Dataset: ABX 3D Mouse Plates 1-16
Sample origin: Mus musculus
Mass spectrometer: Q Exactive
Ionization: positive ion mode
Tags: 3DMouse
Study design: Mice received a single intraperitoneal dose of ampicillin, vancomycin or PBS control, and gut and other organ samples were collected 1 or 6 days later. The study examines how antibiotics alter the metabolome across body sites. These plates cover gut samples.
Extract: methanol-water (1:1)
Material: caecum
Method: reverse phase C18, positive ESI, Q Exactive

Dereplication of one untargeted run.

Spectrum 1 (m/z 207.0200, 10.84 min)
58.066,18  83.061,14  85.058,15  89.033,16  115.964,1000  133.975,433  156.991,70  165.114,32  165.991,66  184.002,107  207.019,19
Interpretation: No confident match or formula.

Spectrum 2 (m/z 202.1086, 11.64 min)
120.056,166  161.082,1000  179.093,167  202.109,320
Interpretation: The ion is C10H12N5+. Estimated probability 1.00.
Peak formulas, by exact mass: 120.056 = C6H6N3+ (loss of C4H6N2); 161.082 = C8H9N4+ (loss of C2H3N); 202.109 = C10H12N5+ precursor

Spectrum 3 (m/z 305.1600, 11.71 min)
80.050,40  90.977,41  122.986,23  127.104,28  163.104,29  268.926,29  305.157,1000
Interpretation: Not annotated.

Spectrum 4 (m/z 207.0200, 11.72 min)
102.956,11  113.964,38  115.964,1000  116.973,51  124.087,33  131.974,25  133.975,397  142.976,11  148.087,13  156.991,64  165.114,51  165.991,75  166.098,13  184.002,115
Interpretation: Unassigned.

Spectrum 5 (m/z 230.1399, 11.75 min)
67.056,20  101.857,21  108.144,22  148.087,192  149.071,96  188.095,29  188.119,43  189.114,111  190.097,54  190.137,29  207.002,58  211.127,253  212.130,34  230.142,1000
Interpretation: Unassigned.

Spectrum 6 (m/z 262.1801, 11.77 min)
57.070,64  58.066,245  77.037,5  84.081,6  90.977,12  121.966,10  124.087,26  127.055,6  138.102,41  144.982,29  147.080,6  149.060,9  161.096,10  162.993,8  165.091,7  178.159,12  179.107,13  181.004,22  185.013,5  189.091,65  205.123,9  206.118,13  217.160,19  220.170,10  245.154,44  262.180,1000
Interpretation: The ion is C16H24NO2+. Estimated probability 1.00.
Peak formulas, by exact mass: 57.070 = C4H9+; 58.066 = C3H8N+; 161.096 = C11H13O+ (loss of C5H11NO); 178.159 = C12H20N+ (loss of C4H4O2); 179.107 = C11H15O2+ (loss of C5H9N); 189.091 = C12H13O2+ (loss of C4H11N); 206.118 = C12H16NO2+ (loss of C4H8); 217.160 = C15H21O+ (loss of CH3NO); 245.154 = C16H21O2+ (loss of NH3); 262.180 = C16H24NO2+ precursor

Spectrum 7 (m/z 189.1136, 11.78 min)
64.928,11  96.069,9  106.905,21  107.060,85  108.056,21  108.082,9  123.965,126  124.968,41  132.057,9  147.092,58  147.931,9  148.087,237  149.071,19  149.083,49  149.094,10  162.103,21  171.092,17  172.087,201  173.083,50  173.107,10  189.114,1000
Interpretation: The ion is C10H13N4+. Estimated probability 1.00.
Peak formulas, by exact mass: 107.060 = C6H7N2+ (loss of C4H6N2); 108.056 = C5H6N3+ (loss of C5H7N); 147.092 = C9H11N2+ (loss of CH2N2); 148.087 = C8H10N3+ (loss of C2H3N); 149.083 = C7H9N4+ (loss of C3H4); 162.103 = C9H12N3+ (loss of HCN); 172.087 = C10H10N3+ (loss of NH3); 173.083 = C9H9N4+ (loss of CH4); 189.114 = C10H13N4+ precursor

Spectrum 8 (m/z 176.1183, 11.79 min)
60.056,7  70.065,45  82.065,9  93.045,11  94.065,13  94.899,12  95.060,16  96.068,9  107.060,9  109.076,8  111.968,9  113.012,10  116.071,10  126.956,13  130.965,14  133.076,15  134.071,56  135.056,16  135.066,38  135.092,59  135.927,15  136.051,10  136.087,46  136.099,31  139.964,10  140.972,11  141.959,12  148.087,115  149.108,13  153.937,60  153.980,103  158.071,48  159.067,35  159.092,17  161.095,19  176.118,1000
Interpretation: The ion is C10H14N3+. Estimated probability 0.98.
Peak formulas, by exact mass: 70.065 = C4H8N+ (loss of C6H6N2); 82.065 = C5H8N+ (loss of C5H6N2); 93.045 = C5H5N2+ (loss of C5H9N); 94.065 = C6H8N+ (loss of C4H6N2); 95.060 = C5H7N2+ (loss of C5H7N); 107.060 = C6H7N2+ (loss of C4H7N); 109.076 = C6H9N2+ (loss of C4H5N); 133.076 = C8H9N2+ (loss of C2H5N); 134.071 = C7H8N3+ (loss of C3H6); 135.092 = C8H11N2+ (loss of C2H3N); 136.087 = C7H10N3+ (loss of C3H4); 136.099 = C8H12N2+•; 148.087 = C8H10N3+ (loss of C2H4); 149.108 = C9H13N2+ (loss of HCN); 159.092 = C10H11N2+ (loss of NH3); 161.095 = C9H11N3+•; 176.118 = C10H14N3+ precursor
